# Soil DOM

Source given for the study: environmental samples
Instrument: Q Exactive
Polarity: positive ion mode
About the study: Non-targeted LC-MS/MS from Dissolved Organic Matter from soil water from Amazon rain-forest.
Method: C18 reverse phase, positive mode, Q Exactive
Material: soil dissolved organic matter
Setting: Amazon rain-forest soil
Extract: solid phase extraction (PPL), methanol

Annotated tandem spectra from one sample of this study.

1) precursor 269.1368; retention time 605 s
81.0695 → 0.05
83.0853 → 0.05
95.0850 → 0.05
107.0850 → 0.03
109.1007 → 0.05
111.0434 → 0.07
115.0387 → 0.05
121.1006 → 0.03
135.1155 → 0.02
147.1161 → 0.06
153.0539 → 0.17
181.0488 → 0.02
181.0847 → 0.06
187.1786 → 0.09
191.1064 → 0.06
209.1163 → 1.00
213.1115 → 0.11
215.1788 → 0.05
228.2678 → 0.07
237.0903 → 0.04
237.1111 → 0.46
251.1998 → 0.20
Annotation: Likely formula C14H20O5 ([M+H]+, ion C14H21O5+). (p = 0.95).
Candidates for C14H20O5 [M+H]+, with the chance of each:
- methyl 5-(4,4-dimethyl-2,6-dioxocyclohexyl)-5-oxopentanoate, COC(=O)CCCC(=O)C1C(=O)CC(C)(C)CC1=O 17%
- COC(=O)CC1CCOC(=O)C12CC(C)(C)CC2=O 12%
- COC(=O)CCC(O)=C1C(=O)CC(C)(C)C(C)C1=O (in silico) 4%
- none of these 67%
Annotated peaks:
- 237.1111 C13H17O4+ (CH4O lost)
- 213.1115 C11H17O4+ (C3H4O lost)
- 209.1163 C12H17O3+ (C2H4O2 lost)
- 191.1064 C12H15O2+ (C2H6O3 lost)
- 181.0847 C10H13O3+ (C4H8O2 lost)
- 153.0539 C8H9O3+
- 147.1161 C11H15+
- 115.0387 C5H7O3+
- 111.0434 C6H7O2+
- 109.1007 C8H13+
- 95.0850 C7H11+
- 83.0853 C6H11+
- 81.0695 C6H9+

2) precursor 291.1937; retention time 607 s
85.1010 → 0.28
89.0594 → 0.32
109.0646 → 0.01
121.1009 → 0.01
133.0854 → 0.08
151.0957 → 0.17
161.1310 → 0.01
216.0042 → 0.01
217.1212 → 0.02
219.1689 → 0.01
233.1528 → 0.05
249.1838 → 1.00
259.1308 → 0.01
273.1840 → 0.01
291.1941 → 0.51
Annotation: The ion is C18H27O3+. (p = 1.00).
Annotated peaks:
- 291.1941 C18H27O3+ (precursor)
- 249.1838 C16H25O2+ (C2H2O lost)
- 233.1528 C15H21O2+ (C3H6O lost)
- 85.1010 C6H13+

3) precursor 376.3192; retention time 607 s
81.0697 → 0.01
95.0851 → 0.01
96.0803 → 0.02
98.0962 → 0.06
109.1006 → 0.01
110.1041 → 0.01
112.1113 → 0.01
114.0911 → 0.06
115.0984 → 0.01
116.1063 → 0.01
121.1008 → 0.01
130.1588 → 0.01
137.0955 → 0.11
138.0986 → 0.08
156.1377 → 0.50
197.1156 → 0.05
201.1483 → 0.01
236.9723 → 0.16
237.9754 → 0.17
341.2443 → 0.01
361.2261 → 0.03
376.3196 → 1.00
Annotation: The ion is C24H42NO2+. (p = 0.91).
Annotated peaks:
- 376.3196 C24H42NO2+ (precursor)
- 156.1377 C9H18NO+
- 137.0955 C9H13O+
- 114.0911 C6H12NO+
- 98.0962 C6H12N+

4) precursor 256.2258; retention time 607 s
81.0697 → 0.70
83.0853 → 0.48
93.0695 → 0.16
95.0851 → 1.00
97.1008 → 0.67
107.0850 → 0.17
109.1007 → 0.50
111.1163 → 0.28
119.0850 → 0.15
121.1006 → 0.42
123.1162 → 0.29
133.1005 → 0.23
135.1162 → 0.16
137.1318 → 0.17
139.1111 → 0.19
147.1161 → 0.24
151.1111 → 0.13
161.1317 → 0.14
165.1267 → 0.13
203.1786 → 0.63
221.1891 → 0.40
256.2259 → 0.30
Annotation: The ion is C15H30NO2+. (p = 0.99).
Annotated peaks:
- 256.2259 C15H30NO2+ (precursor)
- 221.1891 C15H25O+ (H2O + NH3 lost)
- 203.1786 C15H23+ (2 H2O + NH3 lost)
- 161.1317 C12H17+ (C3H13NO2 lost)
- 139.1111 C9H15O+
- 137.1318 C10H17+
- 135.1162 C10H15+
- 133.1005 C10H13+
- 123.1162 C9H15+
- 121.1006 C9H13+
- 119.0850 C9H11+
- 111.1163 C8H15+
- 109.1007 C8H13+
- 107.0850 C8H11+
- 97.1008 C7H13+
- 95.0851 C7H11+
- 93.0695 C7H9+
- 83.0853 C6H11+
- 81.0697 C6H9+

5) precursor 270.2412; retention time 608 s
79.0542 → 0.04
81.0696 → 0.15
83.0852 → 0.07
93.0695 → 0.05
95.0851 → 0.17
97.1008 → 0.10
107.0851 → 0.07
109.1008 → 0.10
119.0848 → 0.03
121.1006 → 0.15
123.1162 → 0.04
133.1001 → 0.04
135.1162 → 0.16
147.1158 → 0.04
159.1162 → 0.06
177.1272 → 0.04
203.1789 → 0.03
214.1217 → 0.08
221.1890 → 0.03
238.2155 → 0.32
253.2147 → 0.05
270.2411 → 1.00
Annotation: Likely formula C16H31NO2 ([M+H]+, ion C16H32NO2+). (p = 0.87).
Candidates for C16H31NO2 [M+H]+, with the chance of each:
- COC(=O)CCCCCCCC=CCCCCCN (in silico) 11%
- none of these 89%
Annotated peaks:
- 270.2411 C16H32NO2+ (precursor)
- 253.2147 C16H29O2+ (NH3 lost)
- 238.2155 C15H28NO+ (CH4O lost)
- 221.1890 C15H25O+ (CH7NO lost)
- 203.1789 C15H23+ (CH9NO2 lost)
- 147.1158 C11H15+
- 135.1162 C10H15+
- 133.1001 C10H13+
- 123.1162 C9H15+
- 121.1006 C9H13+
- 119.0848 C9H11+
- 109.1008 C8H13+
- 107.0851 C8H11+
- 97.1008 C7H13+
- 95.0851 C7H11+
- 93.0695 C7H9+
- 83.0852 C6H11+
- 81.0696 C6H9+
- 79.0542 C6H7+

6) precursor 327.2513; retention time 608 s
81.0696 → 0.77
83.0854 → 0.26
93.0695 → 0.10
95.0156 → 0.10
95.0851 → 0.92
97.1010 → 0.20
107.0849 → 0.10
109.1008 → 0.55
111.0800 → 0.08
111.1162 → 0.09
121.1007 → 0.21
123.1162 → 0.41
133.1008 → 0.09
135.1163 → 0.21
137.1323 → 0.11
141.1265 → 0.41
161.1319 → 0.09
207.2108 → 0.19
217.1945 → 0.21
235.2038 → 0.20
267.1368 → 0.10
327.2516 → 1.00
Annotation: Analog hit: MG 18:2 | [M+H]+ | delta -28.0313 | -C2H4. Ion C19H35O4+, neutral C19H34O4. The formula is firmer than the structure.
Annotated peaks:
- 327.2516 C19H35O4+ (precursor)
- 235.2038 C16H27O+ (C3H8O3 lost)
- 217.1945 C16H25+
- 161.1319 C12H17+
- 137.1323 C10H17+
- 135.1163 C10H15+
- 133.1008 C10H13+
- 123.1162 C9H15+
- 121.1007 C9H13+
- 111.1162 C8H15+
- 111.0800 C7H11O+
- 109.1008 C8H13+
- 107.0849 C8H11+
- 97.1010 C7H13+
- 95.0851 C7H11+
- 93.0695 C7H9+
- 83.0854 C6H11+
- 81.0696 C6H9+

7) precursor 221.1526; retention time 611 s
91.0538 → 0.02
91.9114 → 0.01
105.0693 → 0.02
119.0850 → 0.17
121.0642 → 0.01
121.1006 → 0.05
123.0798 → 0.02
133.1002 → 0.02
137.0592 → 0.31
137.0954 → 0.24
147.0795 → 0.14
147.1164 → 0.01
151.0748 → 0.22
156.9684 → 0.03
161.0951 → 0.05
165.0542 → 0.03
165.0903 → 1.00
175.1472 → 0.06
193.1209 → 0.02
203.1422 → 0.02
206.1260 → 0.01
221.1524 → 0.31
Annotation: The ion is C14H21O2+. (p = 1.00).
Annotated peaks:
- 221.1524 C14H21O2+ (precursor)
- 175.1472 C13H19+ (CH2O2 lost)
- 165.0903 C10H13O2+ (C4H8 lost)
- 161.0951 C11H13O+ (C3H8O lost)
- 151.0748 C9H11O2+ (C5H10 lost)
- 147.0795 C10H11O+ (C4H10O lost)
- 137.0954 C9H13O+ (C5H8O lost)
- 137.0592 C8H9O2+ (C6H12 lost)
- 121.1006 C9H13+
- 119.0850 C9H11+

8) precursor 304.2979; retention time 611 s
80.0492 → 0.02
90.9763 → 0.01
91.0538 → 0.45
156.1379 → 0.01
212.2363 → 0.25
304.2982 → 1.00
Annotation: [M]+ of C21H38N: Benzododecinium, CCCCCCCCCCCC[N+](C)(C)Cc1ccccc1, or an isomer much like it. (p = 0.97).
Candidates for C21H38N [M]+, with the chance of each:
- Benzododecinium, CCCCCCCCCCCC[N+](C)(C)Cc1ccccc1 97%
- none of these 3%
Annotated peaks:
- 304.2982 C21H38N+ (precursor)
- 212.2363 C14H30N+ (C7H8 lost)
- 91.0538 C7H7+

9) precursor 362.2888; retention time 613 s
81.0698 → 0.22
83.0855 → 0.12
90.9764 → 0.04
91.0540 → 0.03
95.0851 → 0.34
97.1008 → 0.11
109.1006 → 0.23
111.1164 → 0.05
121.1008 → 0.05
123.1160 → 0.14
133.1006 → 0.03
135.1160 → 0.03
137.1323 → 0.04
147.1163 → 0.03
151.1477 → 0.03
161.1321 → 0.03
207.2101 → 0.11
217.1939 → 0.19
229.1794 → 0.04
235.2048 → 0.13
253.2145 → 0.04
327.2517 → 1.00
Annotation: Likely formula C19H36O5 ([M+NH4]+, ion C19H40NO5+). (p = 0.96).
Annotated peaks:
- 327.2517 C19H35O4+ (H2O + NH3 lost)
- 235.2048 C16H27O+
- 229.1794 C13H25O3+
- 217.1939 C16H25+
- 123.1160 C9H15+
- 121.1008 C9H13+
- 111.1164 C8H15+
- 109.1006 C8H13+
- 97.1008 C7H13+
- 95.0851 C7H11+
- 83.0855 C6H11+
- 81.0698 C6H9+

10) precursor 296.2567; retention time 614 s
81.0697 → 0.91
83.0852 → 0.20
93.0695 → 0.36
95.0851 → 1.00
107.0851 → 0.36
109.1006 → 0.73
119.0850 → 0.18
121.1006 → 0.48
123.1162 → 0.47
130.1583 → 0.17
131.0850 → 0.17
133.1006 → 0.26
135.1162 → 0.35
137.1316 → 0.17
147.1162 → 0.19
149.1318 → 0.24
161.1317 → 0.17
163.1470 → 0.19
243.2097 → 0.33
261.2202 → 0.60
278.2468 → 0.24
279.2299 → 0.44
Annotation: The ion is C18H34NO2+. (p = 1.00).
Annotated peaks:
- 279.2299 C18H31O2+ (NH3 lost)
- 278.2468 C18H32NO+ (H2O lost)
- 261.2202 C18H29O+ (H2O + NH3 lost)
- 243.2097 C18H27+ (2 H2O + NH3 lost)
- 163.1470 C12H19+
- 161.1317 C12H17+
- 149.1318 C11H17+
- 147.1162 C11H15+
- 137.1316 C10H17+
- 135.1162 C10H15+
- 133.1006 C10H13+
- 131.0850 C10H11+
- 123.1162 C9H15+
- 121.1006 C9H13+
- 119.0850 C9H11+
- 109.1006 C8H13+
- 107.0851 C8H11+
- 95.0851 C7H11+
- 93.0695 C7H9+
- 83.0852 C6H11+
- 81.0697 C6H9+

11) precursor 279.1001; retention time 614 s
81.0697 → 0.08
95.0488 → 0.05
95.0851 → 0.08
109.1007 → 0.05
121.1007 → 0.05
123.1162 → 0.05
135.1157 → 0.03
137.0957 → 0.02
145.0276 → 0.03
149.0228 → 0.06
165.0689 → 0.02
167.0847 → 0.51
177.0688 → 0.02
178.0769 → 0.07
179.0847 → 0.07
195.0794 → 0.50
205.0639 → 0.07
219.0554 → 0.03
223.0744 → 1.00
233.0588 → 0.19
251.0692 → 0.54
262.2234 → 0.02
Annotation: The ion is C18H15O3+. (p = 0.99).
Annotated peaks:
- 251.0692 C16H11O3+ (C2H4 lost)
- 233.0588 C16H9O2+ (C2H6O lost)
- 223.0744 C15H11O2+ (C3H4O lost)
- 205.0639 C15H9O+ (C3H6O2 lost)
- 195.0794 C14H11O+ (C4H4O2 lost)
- 179.0847 C14H11+
- 167.0847 C13H11+
- 149.0228 C8H5O3+
- 95.0488 C6H7O+
- 81.0697 C6H9+

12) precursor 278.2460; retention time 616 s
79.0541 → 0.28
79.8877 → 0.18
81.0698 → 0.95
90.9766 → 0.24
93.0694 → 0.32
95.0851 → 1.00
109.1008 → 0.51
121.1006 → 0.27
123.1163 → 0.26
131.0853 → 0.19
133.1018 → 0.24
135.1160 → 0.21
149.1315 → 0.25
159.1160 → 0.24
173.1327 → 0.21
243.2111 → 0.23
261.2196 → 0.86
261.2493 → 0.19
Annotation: The ion is C18H32NO+. (p = 0.96).
Annotated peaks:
- 261.2196 C18H29O+ (NH3 lost)
- 149.1315 C11H17+
- 135.1160 C10H15+
- 131.0853 C10H11+
- 123.1163 C9H15+
- 121.1006 C9H13+
- 109.1008 C8H13+
- 95.0851 C7H11+
- 93.0694 C7H9+
- 81.0698 C6H9+
- 79.0541 C6H7+

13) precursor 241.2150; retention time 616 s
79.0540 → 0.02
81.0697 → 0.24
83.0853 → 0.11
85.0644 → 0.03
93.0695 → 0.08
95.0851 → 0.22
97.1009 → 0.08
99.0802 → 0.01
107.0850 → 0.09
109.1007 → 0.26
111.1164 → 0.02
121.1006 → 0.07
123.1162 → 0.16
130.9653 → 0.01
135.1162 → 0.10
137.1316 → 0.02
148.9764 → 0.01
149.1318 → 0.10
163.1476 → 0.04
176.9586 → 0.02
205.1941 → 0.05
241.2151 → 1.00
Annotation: Likely formula C15H28O2 ([M+H]+, ion C15H29O2+). (p = 0.89).
Annotated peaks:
- 241.2151 C15H29O2+ (precursor)
- 205.1941 C15H25+ (2 H2O lost)
- 163.1476 C12H19+ (C3H10O2 lost)
- 137.1316 C10H17+
- 123.1162 C9H15+
- 121.1006 C9H13+
- 111.1164 C8H15+
- 109.1007 C8H13+
- 107.0850 C8H11+
- 99.0802 C6H11O+
- 97.1009 C7H13+
- 95.0851 C7H11+
- 93.0695 C7H9+
- 85.0644 C5H9O+
- 83.0853 C6H11+
- 81.0697 C6H9+
- 79.0540 C6H7+

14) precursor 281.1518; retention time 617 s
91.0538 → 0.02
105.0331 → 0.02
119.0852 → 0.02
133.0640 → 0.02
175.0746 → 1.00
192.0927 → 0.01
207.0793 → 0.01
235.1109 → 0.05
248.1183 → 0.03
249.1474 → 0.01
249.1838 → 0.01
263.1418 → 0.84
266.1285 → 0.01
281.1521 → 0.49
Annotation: Likely formula C19H20O2 ([M+H]+, ion C19H21O2+). (p = 0.84).
Annotated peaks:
- 281.1521 C19H21O2+ (precursor)
- 263.1418 C19H19O+ (H2O lost)
- 235.1109 C17H15O+ (C2H6O lost)
- 175.0746 C11H11O2+

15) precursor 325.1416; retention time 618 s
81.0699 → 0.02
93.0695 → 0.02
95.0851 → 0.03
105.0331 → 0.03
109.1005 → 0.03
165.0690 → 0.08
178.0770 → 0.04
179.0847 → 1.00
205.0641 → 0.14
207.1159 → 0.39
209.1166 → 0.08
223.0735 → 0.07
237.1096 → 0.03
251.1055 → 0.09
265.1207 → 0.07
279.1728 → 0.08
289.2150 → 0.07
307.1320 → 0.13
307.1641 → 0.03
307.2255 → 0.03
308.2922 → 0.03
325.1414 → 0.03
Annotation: The ion is C20H21O4+. (p = 1.00).
Annotated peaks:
- 325.1414 C20H21O4+ (precursor)
- 307.1320 C20H19O3+ (H2O lost)
- 265.1207 C18H17O2+ (C2H4O2 lost)
- 251.1055 C17H15O2+ (C3H6O2 lost)
- 223.0735 C15H11O2+
- 209.1166 C12H17O3+
- 207.1159 C16H15+
- 205.0641 C15H9O+
- 179.0847 C14H11+
- 165.0690 C13H9+

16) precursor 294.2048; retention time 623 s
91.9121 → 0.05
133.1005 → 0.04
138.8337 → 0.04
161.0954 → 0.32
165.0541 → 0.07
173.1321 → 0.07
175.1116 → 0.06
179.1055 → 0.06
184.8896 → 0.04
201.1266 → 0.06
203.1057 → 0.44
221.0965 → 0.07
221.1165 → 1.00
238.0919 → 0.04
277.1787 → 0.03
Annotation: The ion is C17H28NO3+. (p = 1.00).
Annotated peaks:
- 221.1165 C13H17O3+ (C4H11N lost)
- 201.1266 C14H17O+ (C3H11NO2 lost)
- 179.1055 C11H15O2+
- 175.1116 C12H15O+
- 173.1321 C13H17+
- 165.0541 C9H9O3+
- 161.0954 C11H13O+

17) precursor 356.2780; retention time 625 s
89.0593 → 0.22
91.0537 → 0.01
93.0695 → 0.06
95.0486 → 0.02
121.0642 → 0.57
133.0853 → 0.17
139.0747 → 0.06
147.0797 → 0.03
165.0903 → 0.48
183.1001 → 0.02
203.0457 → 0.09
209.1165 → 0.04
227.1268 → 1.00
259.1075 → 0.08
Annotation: The ion is C20H38NO4+. Class: Benzene and substituted derivatives. (p = 1.00).
Annotated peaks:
- 227.1268 C12H19O4+
- 165.0903 C10H13O2+
- 139.0747 C8H11O2+
- 121.0642 C8H9O+
- 93.0695 C7H9+

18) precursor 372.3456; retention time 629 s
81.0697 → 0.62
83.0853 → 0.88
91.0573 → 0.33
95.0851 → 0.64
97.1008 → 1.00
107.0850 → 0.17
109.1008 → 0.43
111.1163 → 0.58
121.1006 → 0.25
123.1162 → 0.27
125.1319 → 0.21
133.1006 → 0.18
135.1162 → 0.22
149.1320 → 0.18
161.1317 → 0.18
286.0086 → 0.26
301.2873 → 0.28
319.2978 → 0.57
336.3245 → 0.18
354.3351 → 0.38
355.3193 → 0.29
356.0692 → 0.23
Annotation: The ion is C22H46NO3+. (p = 1.00).
Annotated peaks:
- 355.3193 C22H43O3+ (NH3 lost)
- 354.3351 C22H44NO2+ (H2O lost)
- 336.3245 C22H42NO+ (2 H2O lost)
- 319.2978 C22H39O+ (2 H2O + NH3 lost)
- 301.2873 C22H37+ (H9NO3 lost)
- 161.1317 C12H17+
- 149.1320 C11H17+
- 135.1162 C10H15+
- 133.1006 C10H13+
- 125.1319 C9H17+
- 123.1162 C9H15+
- 121.1006 C9H13+
- 111.1163 C8H15+
- 109.1008 C8H13+
- 107.0850 C8H11+
- 97.1008 C7H13+
- 95.0851 C7H11+
- 83.0853 C6H11+
- 81.0697 C6H9+

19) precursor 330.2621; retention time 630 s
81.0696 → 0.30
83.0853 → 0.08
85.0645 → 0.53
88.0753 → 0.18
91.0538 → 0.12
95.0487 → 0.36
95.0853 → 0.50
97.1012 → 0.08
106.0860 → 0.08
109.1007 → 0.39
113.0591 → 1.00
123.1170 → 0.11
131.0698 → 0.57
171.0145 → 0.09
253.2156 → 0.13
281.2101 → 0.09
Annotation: Likely formula C18H32O4 ([M+NH4]+, ion C18H36NO4+). (p = 0.96).
Annotated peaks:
- 281.2101 C17H29O3+ (CH7NO lost)
- 253.2156 C16H29O2+ (C2H7NO2 lost)
- 131.0698 C6H11O3+
- 123.1170 C9H15+
- 113.0591 C6H9O2+
- 109.1007 C8H13+
- 97.1012 C7H13+
- 95.0853 C7H11+
- 95.0487 C6H7O+
- 91.0538 C7H7+
- 85.0645 C5H9O+
- 83.0853 C6H11+
- 81.0696 C6H9+

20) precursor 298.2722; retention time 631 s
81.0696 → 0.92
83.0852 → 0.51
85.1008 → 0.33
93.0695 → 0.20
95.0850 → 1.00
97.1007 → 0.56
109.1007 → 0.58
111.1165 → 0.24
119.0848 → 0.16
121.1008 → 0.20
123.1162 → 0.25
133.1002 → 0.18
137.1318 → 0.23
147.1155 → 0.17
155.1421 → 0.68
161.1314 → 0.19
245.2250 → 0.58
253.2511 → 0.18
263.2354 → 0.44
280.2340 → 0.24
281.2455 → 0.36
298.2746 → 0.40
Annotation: The ion is C18H36NO2+. Class: Fatty Acyls. (p = 1.00).
Annotated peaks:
- 298.2746 C18H36NO2+ (precursor)
- 281.2455 C18H33O2+ (NH3 lost)
- 263.2354 C18H31O+ (H2O + NH3 lost)
- 253.2511 C17H33O+ (CH3NO lost)
- 245.2250 C18H29+ (2 H2O + NH3 lost)
- 161.1314 C12H17+
- 155.1421 C10H19O+
- 147.1155 C11H15+
- 137.1318 C10H17+
- 133.1002 C10H13+
- 123.1162 C9H15+
- 121.1008 C9H13+
- 119.0848 C9H11+
- 111.1165 C8H15+
- 109.1007 C8H13+
- 97.1007 C7H13+
- 95.0850 C7H11+
- 93.0695 C7H9+
- 85.1008 C6H13+
- 83.0852 C6H11+
- 81.0696 C6H9+

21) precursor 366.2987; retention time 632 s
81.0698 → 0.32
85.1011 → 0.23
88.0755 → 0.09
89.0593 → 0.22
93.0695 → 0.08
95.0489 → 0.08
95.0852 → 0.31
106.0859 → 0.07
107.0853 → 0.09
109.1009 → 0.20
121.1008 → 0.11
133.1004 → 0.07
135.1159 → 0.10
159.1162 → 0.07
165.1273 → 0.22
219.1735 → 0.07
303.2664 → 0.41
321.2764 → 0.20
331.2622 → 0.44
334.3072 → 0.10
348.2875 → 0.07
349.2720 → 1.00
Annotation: The ion is C22H40NO3+. (p = 1.00).
Annotated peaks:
- 349.2720 C22H37O3+ (NH3 lost)
- 348.2875 C22H38NO2+ (H2O lost)
- 331.2622 C22H35O2+ (H2O + NH3 lost)
- 321.2764 C21H37O2+ (CH3NO lost)
- 303.2664 C21H35O+ (CH5NO2 lost)
- 219.1735 C15H23O+
- 165.1273 C11H17O+
- 159.1162 C12H15+
- 135.1159 C10H15+
- 133.1004 C10H13+
- 121.1008 C9H13+
- 109.1009 C8H13+
- 107.0853 C8H11+
- 95.0852 C7H11+
- 95.0489 C6H7O+
- 93.0695 C7H9+
- 85.1011 C6H13+
- 81.0698 C6H9+

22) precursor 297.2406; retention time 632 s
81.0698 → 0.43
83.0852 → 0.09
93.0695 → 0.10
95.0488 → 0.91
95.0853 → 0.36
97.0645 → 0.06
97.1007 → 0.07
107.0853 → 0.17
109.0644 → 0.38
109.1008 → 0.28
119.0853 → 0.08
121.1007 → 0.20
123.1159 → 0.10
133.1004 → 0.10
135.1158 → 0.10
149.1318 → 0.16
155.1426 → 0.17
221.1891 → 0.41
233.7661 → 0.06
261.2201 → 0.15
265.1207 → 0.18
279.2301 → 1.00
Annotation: The ion is C18H33O3+. (p = 0.98).
Annotated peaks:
- 279.2301 C18H31O2+ (H2O lost)
- 261.2201 C18H29O+ (2 H2O lost)
- 221.1891 C15H25O+ (C3H8O2 lost)
- 155.1426 C10H19O+
- 149.1318 C11H17+
- 135.1158 C10H15+
- 133.1004 C10H13+
- 123.1159 C9H15+
- 121.1007 C9H13+
- 119.0853 C9H11+
- 109.1008 C8H13+
- 109.0644 C7H9O+
- 107.0853 C8H11+
- 97.1007 C7H13+
- 97.0645 C6H9O+
- 95.0853 C7H11+
- 95.0488 C6H7O+
- 93.0695 C7H9+
- 83.0852 C6H11+
- 81.0698 C6H9+

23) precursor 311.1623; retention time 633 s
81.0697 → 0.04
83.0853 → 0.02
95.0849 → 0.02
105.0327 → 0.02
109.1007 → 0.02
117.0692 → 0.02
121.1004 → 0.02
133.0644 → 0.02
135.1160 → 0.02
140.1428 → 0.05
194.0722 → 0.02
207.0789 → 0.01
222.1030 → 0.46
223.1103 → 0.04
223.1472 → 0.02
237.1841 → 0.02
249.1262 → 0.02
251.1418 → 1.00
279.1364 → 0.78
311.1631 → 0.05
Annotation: The ion is C20H23O3+. (p = 0.99).
Annotated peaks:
- 311.1631 C20H23O3+ (precursor)
- 279.1364 C19H19O2+ (CH4O lost)
- 251.1418 C18H19O+ (C2H4O2 lost)
- 222.1030 C16H14O+•

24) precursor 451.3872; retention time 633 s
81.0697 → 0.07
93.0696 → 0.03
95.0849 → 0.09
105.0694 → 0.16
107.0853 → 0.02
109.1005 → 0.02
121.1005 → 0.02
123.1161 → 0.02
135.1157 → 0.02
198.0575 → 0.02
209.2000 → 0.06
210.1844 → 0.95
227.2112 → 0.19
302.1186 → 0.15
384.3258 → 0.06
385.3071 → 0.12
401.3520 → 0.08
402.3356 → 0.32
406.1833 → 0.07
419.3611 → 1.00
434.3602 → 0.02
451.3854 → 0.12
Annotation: The ion is C27H51N2O3+. (p = 0.97).
Annotated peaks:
- 451.3854 C27H51N2O3+ (precursor)
- 419.3611 C26H47N2O2+ (CH4O lost)
- 402.3356 C26H44NO2+ (CH7NO lost)
- 401.3520 C26H45N2O+ (CH6O2 lost)
- 384.3258 C26H42NO+ (CH9NO2 lost)
- 227.2112 C13H27N2O+
- 210.1844 C13H24NO+
- 209.2000 C13H25N2+
- 105.0694 C8H9+
- 95.0849 C7H11+
- 81.0697 C6H9+

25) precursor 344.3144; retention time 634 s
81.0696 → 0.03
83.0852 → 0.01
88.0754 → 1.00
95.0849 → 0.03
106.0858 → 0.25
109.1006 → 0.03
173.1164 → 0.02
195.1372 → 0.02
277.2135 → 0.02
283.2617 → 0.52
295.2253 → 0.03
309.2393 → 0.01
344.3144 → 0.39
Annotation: Likely formula C20H41NO3 ([M+H]+, ion C20H42NO3+). Class: Fatty Acyls. (p = 0.99).
Candidates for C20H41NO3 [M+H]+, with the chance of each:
- N,N-bis(2-hydroxyethyl)hexadecanamide, CCCCCCCCCCCCCCCC(=O)N(CCO)CCO 45%
- 2-(2-hydroxyethylamino)ethyl hexadecanoate, CCCCCCCCCCCCCCCC(=O)OCCNCCO (in silico) 5%
- none of these 50%
Annotated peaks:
- 344.3144 C20H42NO3+ (precursor)
- 283.2617 C18H35O2+ (C2H7NO lost)
- 106.0858 C4H12NO2+
- 88.0754 C4H10NO+
